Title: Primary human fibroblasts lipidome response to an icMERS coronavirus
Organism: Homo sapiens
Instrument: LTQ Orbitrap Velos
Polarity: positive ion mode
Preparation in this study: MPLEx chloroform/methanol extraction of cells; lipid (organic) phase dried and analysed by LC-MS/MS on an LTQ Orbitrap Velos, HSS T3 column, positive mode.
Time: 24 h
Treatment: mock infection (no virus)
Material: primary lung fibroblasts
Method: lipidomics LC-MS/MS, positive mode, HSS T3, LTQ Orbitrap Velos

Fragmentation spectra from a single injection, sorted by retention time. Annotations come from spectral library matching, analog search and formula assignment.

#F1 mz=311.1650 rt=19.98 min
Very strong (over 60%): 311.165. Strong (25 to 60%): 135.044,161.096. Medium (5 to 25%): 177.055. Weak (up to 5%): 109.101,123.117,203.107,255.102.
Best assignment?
[M+H]+ of Avobenzone (C20H22O3); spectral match. c1(C(=O)CC(=O)c2ccc(C(C)(C)C)cc2)ccc(OC)cc1. (Phenylpropanoids and polyketides > Linear 1,3-diarylpropanoids).
Peak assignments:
- 109.101 = C8H13+
- 123.117 = C9H15+
- 135.044 = C8H7O2+ methylenedioxybenzyl or methoxybenzoyl
- 161.096 = C11H13O+ (piece *C(=O)c1ccc(C(C)(C)C)cc1)
- 177.055 = C10H9O3+ (piece *C(=O)CC(=O)c1ccc(OC)cc1)
- 203.107 = C13H15O2+ (piece *C(=O)CC(=O)c1ccc(C(C)(C)C)cc1)
- 255.102 = C16H15O3+ (piece *c1ccc(C(=O)CC(=O)c2ccc(OC)cc2)cc1)
- 311.165 = precursor

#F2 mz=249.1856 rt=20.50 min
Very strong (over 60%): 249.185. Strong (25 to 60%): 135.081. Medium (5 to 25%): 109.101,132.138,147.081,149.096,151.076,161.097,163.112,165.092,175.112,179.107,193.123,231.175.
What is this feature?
Ion C16H25O2+, likely [M+H]+ of C16H24O2; structure open. (p = 0.95).
Peak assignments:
- 109.101 = C8H13+
- 135.081 = C9H11O+
- 147.081 = C10H11O+
- 149.096 = C10H13O+
- 151.076 = C9H11O2+ (loss of C7H14)
- 161.097 = C11H13O+ (loss of C5H12O)
- 163.112 = C11H15O+ (loss of C5H10O)
- 165.092 = C10H13O2+ (loss of C6H12)
- 175.112 = C12H15O+ (loss of C4H10O)
- 179.107 = C11H15O2+ (loss of C5H10)
- 193.123 = C12H17O2+ (loss of C4H8)
- 231.175 = C16H23O+ (loss of H2O)
- 249.185 = precursor

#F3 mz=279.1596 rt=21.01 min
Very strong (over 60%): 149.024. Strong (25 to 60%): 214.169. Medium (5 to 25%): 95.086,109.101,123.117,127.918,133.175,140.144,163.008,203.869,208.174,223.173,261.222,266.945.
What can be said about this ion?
Ion C16H23O4+, likely [M+H]+ of C16H22O4; structure open. Class: Benzene and substituted derivatives. (p = 0.95).
Peak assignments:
- 95.086 = C7H11+
- 109.101 = C8H13+
- 123.117 = C9H15+
- 149.024 = C8H5O3+
Possible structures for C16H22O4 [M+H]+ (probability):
- Dibutyl phthalate, CCCCOC(=O)c1ccccc1C(=O)OCCCC: 26%
- Diisobutyl phthalate, CC(C)COC(=O)c1ccccc1C(=O)OCC(C)C: 8%
- Octyl hydrogen phthalate, CCCCCCCCOC(=O)c1ccccc1C(=O)O: 6%
- MEHP, CCCCC(CC)COC(=O)c1ccccc1C(=O)O: 5%
- di-sec-butyl phthalate, CCC(C)OC(=O)c1ccccc1C(=O)OC(C)CC: 3%
- not listed: 52%

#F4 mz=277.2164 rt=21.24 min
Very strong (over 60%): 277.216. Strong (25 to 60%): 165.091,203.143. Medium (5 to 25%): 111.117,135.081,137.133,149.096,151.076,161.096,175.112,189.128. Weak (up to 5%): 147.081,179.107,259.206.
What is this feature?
Composition C18H29O2+; not identified further. (p = 1.00).
Peak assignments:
- 111.117 = C8H15+
- 135.081 = C9H11O+
- 137.133 = C10H17+
- 147.081 = C10H11O+
- 149.096 = C10H13O+
- 151.076 = C9H11O2+
- 161.096 = C11H13O+
- 165.091 = C10H13O2+
- 175.112 = C12H15O+
- 179.107 = C11H15O2+ (loss of C7H14)
- 189.128 = C13H17O+ (loss of C5H12O)
- 203.143 = C14H19O+ (loss of C4H10O)
- 259.206 = C18H27O+ (loss of H2O)
- 277.216 = precursor

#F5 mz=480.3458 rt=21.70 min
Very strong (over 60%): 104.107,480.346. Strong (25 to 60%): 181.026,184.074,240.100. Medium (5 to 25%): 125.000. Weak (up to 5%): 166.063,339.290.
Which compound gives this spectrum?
Ion C24H51NO6P+, likely [M+H]+ of C24H50NO6P; structure open. Class: Glycerophospholipids. (p = 0.97).
Peak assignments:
- 104.107 = C5H14NO+
- 125.000 = C2H6O4P+
- 166.063 = C5H13NO3P+
- 181.026 = C5H10O5P+
- 184.074 = C5H15NO4P+
- 240.100 = C8H19NO5P+
- 339.290 = C21H39O3+
- 480.346 = precursor
